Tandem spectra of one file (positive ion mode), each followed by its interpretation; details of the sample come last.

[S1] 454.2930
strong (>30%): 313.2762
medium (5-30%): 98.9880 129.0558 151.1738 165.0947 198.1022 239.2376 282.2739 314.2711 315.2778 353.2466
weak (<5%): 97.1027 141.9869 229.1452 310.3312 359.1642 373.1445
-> Lipid: LPE 16:0 (C21H44NO7P, [M+H]+). It comes off at 6.0 min.
Assigned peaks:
129.0558: C6H9O3+
229.1452: C12H21O4+
239.2376: C16H31O+
313.2762: C19H37O3+
314.2711: C18H36NO3+
353.2466: C17H38O5P+

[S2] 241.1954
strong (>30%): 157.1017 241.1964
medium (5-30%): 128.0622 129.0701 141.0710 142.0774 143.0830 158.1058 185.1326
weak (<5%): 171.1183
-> Ion formula C18H25+; adduct and structure open. It comes off at 6.7 min.
Assigned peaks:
129.0701: C10H9+
141.0710: C11H9+
142.0774: C11H10+•
157.1017: C12H13+ loss of C6H12
171.1183: C13H15+ loss of C5H10
185.1326: C14H17+ loss of C4H8
241.1964: C18H25+ precursor

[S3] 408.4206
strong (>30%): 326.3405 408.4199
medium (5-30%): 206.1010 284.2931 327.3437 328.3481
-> Likely formula C27H53NO ([M+H]+, ion C27H54NO+). It comes off at 9.6 min.
Assigned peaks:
284.2931: C18H38NO+
326.3405: C21H44NO+ loss of C6H10
408.4199: C27H54NO+ precursor

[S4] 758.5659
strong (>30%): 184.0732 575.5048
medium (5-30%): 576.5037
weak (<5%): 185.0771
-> Lipid: PC 34:2 (C42H80NO8P, [M+H]+). Only the total of carbons and double bonds is known. It comes off at 8.2 min.
Assigned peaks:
184.0732: C5H15NO4P+
575.5048: C37H67O4+

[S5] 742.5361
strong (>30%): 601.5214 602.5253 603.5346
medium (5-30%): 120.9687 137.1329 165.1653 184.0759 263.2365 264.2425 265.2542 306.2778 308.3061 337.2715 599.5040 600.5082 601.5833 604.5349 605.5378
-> Ion formula C41H77NO8P+; adduct and structure open. It comes off at 8.1 min.
Assigned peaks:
120.9687: C2H2O4P+
137.1329: C10H17+
184.0759: C12H10NO+
263.2365: C18H31O+
265.2542: C18H33O+
306.2778: C20H36NO+
337.2715: C21H37O3+
599.5040: C39H67O4+
600.5082: C35H71NO4P+
601.5214: C39H69O4+
602.5253: C35H73NO4P+
603.5346: C39H71O4+

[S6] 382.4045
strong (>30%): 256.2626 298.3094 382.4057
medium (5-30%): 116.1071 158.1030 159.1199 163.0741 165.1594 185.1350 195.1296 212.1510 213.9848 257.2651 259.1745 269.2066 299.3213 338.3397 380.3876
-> Likely formula C25H51NO ([M+H]+, ion C25H52NO+). It comes off at 9.1 min.
Assigned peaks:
116.1071: C6H14NO+
256.2626: C16H34NO+
298.3094: C19H40NO+ loss of C6H12
338.3397: C22H44NO+ loss of C3H8
382.4057: C25H52NO+ precursor
Candidates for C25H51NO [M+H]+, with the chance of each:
N-nonylhexadecanamide, CCCCCCCCCCCCCCCC(=O)NCCCCCCCCC (46%)
N-(7-methyloctyl)hexadecanamide, CCCCCCCCCCCCCCCC(=O)NCCCCCCC(C)C (4%)
something else (50%)

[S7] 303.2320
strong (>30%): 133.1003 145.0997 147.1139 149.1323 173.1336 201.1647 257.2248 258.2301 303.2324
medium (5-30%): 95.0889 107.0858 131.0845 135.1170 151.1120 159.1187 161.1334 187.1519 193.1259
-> Ion formula C20H31O2+; adduct and structure open. It comes off at 7.1 min.
Assigned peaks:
107.0858: C8H11+
131.0845: C10H11+
133.1003: C10H13+
135.1170: C10H15+
149.1323: C11H17+
151.1120: C10H15O+
161.1334: C12H17+
173.1336: C13H17+
201.1647: C15H21+
257.2248: C19H29+ loss of CH2O2
303.2324: C20H31O2+ precursor

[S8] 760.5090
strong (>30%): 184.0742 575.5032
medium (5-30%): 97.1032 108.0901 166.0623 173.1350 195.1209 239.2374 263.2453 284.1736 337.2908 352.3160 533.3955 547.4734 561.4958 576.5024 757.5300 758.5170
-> PS 34:2, C40H74NO10P, [M+H]+; phosphatidylserine by its class-specific fragments. It comes off at 9.1 min.
Assigned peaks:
239.2374: C16H31O+
337.2908: C25H37+
533.3955: C29H58O6P+
547.4734: C35H63O4+
575.5032: C37H67O4+
576.5024: C36H66NO4+

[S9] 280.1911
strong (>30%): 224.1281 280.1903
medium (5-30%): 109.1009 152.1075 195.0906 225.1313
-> Likely formula C16H25NO3 ([M+H]+, ion C16H26NO3+). It comes off at 6.0 min.
Assigned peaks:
109.1009: C8H13+
152.1075: C9H14NO+
195.0906: C10H13NO3+•
224.1281: C12H18NO3+ loss of C4H8
280.1903: C16H26NO3+ precursor

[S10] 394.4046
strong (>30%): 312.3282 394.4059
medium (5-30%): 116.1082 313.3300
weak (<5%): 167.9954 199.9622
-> Likely formula C26H51NO ([M+H]+, ion C26H52NO+). It comes off at 9.0 min.
Assigned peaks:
116.1082: C6H14NO+
312.3282: C20H42NO+ loss of C6H10
394.4059: C26H52NO+ precursor
Candidates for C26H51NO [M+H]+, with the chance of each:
CCCCCCCCCCCCCCCCCCCC(=O)NC1CCCCC1 (in silico) (12%)
something else (88%)

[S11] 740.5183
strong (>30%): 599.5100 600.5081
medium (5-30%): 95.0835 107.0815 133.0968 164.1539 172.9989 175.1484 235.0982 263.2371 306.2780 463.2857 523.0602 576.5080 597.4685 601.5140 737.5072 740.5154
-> Lipid: PE 36:4 (C41H74NO8P, [M+H]+). It comes off at 10.2 min.
Assigned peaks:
172.9989: C6H6O4P+
175.1484: C13H19+
235.0982: C13H15O4+
263.2371: C18H31O+
306.2780: C20H36NO+
576.5080: C33H71NO4P+
600.5081: C35H71NO4P+
740.5154: C41H75NO8P+ precursor

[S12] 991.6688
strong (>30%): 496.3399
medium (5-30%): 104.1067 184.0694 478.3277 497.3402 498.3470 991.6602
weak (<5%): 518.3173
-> Ion formula C48H101N2O14P2+; adduct and structure open. Class: Glycerophospholipids. It comes off at 6.0 min.
Assigned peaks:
104.1067: C5H14NO+
478.3277: C24H49NO6P+

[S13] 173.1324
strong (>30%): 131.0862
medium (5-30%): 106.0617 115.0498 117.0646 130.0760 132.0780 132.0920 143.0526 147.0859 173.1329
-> Ion formula C13H17+; adduct and structure open. It comes off at 6.7 min.
Assigned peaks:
131.0862: C10H11+ loss of C3H6
173.1329: C13H17+ precursor

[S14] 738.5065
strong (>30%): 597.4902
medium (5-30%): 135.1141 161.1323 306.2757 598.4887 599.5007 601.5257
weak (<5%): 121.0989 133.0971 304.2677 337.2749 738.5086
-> phosphatidylethanolamine; PE 36:5; C41H72NO8P; [M+H]+. It comes off at 8.8 min.
Assigned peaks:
161.1323: C12H17+
337.2749: C21H37O3+
597.4902: C39H65O4+
599.5007: C39H67O4+
738.5086: C41H73NO8P+ precursor

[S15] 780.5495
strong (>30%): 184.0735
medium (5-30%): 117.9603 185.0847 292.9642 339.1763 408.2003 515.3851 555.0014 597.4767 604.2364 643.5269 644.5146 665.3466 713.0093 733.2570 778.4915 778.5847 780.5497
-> Level 3: PC 36:5 | C44H78NO8P | [M+H]+. Only the total of carbons and double bonds is known. It comes off at 11.3 min.
Assigned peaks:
184.0735: C5H15NO4P+
185.0847: C12H11NO+•
339.1763: C25H23O+
515.3851: C29H56O5P+
780.5497: C44H79NO8P+ precursor

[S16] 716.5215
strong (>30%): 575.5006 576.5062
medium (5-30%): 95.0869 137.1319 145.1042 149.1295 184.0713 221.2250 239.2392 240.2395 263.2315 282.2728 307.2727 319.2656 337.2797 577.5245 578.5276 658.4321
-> Ion formula C39H75NO8P+; adduct and structure open. It comes off at 7.8 min.
Assigned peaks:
137.1319: C10H17+
221.2250: C16H29+
319.2656: C21H35O2+
575.5006: C37H67O4+

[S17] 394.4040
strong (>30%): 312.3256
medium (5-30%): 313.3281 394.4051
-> Likely formula C26H51NO ([M+H]+, ion C26H52NO+). It comes off at 9.3 min.
Assigned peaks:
312.3256: C20H42NO+ loss of C6H10
394.4051: C26H52NO+ precursor
Candidates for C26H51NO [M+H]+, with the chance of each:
CCCCCCCCCCCCCCCCCCCC(=O)NC1CCCCC1 (in silico) (17%)
something else (83%)

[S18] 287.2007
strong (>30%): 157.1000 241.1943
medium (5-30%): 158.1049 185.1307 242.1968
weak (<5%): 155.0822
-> Ion formula C19H27O2+; adduct and structure open. Another ion of the same compound would help confirm this. It comes off at 6.7 min.
Assigned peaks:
157.1000: C12H13+
241.1943: C18H25+ loss of CH2O2

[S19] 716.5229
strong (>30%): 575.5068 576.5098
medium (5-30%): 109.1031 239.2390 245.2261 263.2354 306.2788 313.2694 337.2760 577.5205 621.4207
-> Level 3: PE 34:2 | C39H74NO8P | [M+H]+. Sum composition; the individual chains are not resolved. It comes off at 8.4 min.
Assigned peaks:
239.2390: C16H31O+
245.2261: C18H29+
263.2354: C18H31O+
306.2788: C20H36NO+
337.2760: C21H37O3+
575.5068: C37H67O4+
577.5205: C37H69O4+

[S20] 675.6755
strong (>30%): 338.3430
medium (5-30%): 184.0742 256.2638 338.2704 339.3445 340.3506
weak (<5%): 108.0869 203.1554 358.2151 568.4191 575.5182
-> Ion formula C44H87N2O2+; adduct and structure open. It comes off at 8.3 min.
Assigned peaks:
203.1554: C13H19N2+
256.2638: C16H34NO+
338.3430: C22H44NO+

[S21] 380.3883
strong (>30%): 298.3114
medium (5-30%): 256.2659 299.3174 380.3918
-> Ion formula C25H50NO+; adduct and structure open. It comes off at 9.1 min.
Assigned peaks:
298.3114: C19H40NO+ loss of C6H10
380.3918: C25H50NO+ precursor

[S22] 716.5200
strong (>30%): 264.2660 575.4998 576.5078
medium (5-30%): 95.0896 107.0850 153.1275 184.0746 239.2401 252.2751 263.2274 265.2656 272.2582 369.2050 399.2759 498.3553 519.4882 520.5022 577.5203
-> Ion formula C39H75NO8P+; adduct and structure open. Class: Glycerophospholipids. It comes off at 8.9 min.
Assigned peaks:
107.0850: C8H11+
153.1275: C10H17O+
272.2582: C16H34NO2+
498.3553: C24H53NO7P+
519.4882: C31H68O3P+
576.5078: C33H71NO4P+
577.5203: C37H69O4+

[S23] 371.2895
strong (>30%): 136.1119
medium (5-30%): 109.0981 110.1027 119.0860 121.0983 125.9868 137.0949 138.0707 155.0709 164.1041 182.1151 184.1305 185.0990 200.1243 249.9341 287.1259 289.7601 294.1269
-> Ion formula C20H39N2O4+; adduct and structure open. It comes off at 6.9 min.
Assigned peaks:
119.0860: C9H11+
121.0983: C4H13N2O2+
136.1119: C9H14N+
137.0949: C9H13O+
155.0709: C8H11O3+

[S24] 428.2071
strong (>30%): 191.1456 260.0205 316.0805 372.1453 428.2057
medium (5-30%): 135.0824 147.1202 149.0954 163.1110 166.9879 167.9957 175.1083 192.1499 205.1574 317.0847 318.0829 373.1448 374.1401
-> Likely formula C25H33NOS2 ([M+H]+, ion C25H34NOS2+). It comes off at 8.6 min.
Assigned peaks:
147.1202: C8H19S+
149.0954: C10H13O+
163.1110: C11H15O+
191.1456: C10H23OS+
205.1574: C14H21O+
260.0205: C13H10NOS2+
316.0805: C17H18NOS2+
372.1453: C21H26NOS2+ loss of C4H8
428.2057: C25H34NOS2+ precursor

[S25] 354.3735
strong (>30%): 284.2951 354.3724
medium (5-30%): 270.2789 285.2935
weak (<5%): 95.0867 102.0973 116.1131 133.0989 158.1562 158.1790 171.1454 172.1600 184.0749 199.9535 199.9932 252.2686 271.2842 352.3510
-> Likely formula C23H47NO ([M+H]+, ion C23H48NO+). It comes off at 8.8 min.
Assigned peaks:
95.0867: C7H11+
252.2686: C17H34N+
270.2789: C17H36NO+ loss of C6H12
284.2951: C18H38NO+ loss of C5H10
354.3724: C23H48NO+ precursor

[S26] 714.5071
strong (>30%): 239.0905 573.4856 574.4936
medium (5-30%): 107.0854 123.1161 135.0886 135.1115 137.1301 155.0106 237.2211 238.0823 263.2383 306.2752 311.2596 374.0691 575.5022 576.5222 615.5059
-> phosphatidylethanolamine; PE 34:3; C39H72NO8P; [M+H]+. Only the total of carbons and double bonds is known. It comes off at 9.3 min.
Assigned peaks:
107.0854: C8H11+
123.1161: C9H15+
155.0106: C3H8O5P+
237.2211: C16H29O+
238.0823: C8H17NO5P+
239.0905: C12H15O5+
263.2383: C18H31O+
311.2596: C19H35O3+
573.4856: C37H65O4+
574.4936: C33H69NO4P+
575.5022: C37H67O4+

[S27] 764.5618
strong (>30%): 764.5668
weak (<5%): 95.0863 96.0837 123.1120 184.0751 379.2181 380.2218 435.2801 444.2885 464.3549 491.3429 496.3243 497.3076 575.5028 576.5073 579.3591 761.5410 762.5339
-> ether phosphatidylcholine; PC O-36:6; C44H78NO7P; [M+H]+. Only the total of carbons and double bonds is known. It comes off at 9.1 min.
Assigned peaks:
95.0863: C7H11+
184.0751: C12H10NO+
444.2885: C23H43NO5P+
575.5028: C37H67O4+
764.5668: C44H79NO7P+ precursor

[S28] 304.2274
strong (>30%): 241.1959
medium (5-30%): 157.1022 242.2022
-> Ion formula C19H30NO2+; adduct and structure open. It comes off at 6.7 min.
Assigned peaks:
157.1022: C12H13+
241.1959: C18H25+ loss of CH5NO2

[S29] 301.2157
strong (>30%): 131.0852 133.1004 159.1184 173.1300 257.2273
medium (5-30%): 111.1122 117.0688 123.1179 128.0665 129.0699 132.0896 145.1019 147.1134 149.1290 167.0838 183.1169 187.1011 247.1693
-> Ion formula C20H29O2+; adduct and structure open. It comes off at 6.9 min.
Assigned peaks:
117.0688: C9H9+
123.1179: C9H15+
129.0699: C10H9+
131.0852: C10H11+
133.1004: C10H13+
145.1019: C11H13+
183.1169: C14H15+
247.1693: C16H23O2+ loss of C4H6
257.2273: C19H29+ loss of CO2

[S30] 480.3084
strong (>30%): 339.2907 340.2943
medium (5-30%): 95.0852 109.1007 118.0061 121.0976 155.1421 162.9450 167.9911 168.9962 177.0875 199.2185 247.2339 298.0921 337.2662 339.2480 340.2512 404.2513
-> [M+H]+ of LPE 18:1, C23H46NO7P (rule-based lipid annotation). It comes off at 6.1 min.
Assigned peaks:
95.0852: C7H11+
109.1007: C8H13+
155.1421: C10H19O+
339.2907: C21H39O3+
340.2512: C19H34NO4+

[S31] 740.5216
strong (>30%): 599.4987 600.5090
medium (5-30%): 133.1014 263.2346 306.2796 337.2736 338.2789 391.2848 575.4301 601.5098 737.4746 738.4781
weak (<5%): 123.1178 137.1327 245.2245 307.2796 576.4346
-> Level 3: PE 36:4 | C41H74NO8P | [M+H]+. Sum composition; the individual chains are not resolved. It comes off at 9.5 min.
Assigned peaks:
123.1178: C9H15+
133.1014: C10H13+
137.1327: C10H17+
306.2796: C20H36NO+
337.2736: C21H37O3+
391.2848: C24H39O4+
600.5090: C35H71NO4P+

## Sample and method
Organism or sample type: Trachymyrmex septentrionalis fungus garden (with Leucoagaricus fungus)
Mass spectrometer: maXis
Study design: Fungus gardens of the ant Trachymyrmex septentrionalis were collected from colonies at several sites and extracted with dichloromethane-methanol. The study is a survey of fungus garden chemistry by LC-MS/MS, with solvent blanks and standard mixes as controls.
Sample metadata: health: healthy; latitude and longitude as deposited: 33.08 N, 81.77 W; method: UPLC C18 reversed phase, maXis Q-TOF, ESI positive; extract: dichloromethane-methanol 2:1; material: fungus garden; setting: Georgia (colony collection site)
Dataset: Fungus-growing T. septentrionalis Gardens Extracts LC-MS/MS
Tags: Trachymyrmex septentrionalis
